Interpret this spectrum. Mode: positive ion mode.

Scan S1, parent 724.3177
dominant [50-100%]: 428.2078, 437.1972 | intermediate [15-50%]: 167.0571, 185.0698, 217.0628, 253.1021, 288.1052, 314.1375, 332.1499 [C19H18N5O+], 429.2108, 438.2006, 508.2370, 724.3165 [C39H44FN7O4P+ precursor] | minor [0-15%]: 235.0901 [C10H17FO3P+]
Result: Formula C39H43FN7O4P ([M+H]+), rings plus double bonds: 22. No structure assigned. Elutes at 153 s.

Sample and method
Sample origin: Micrococcus sp.
Mass spectrometer: impact HD
Extract: SPE HLB, 100% MeOH elution
Medium: TSB
Setting: human skin isolate
Material: culture extract of skin isolate
Dataset: Human Skin Microbiome Isolates
Tags: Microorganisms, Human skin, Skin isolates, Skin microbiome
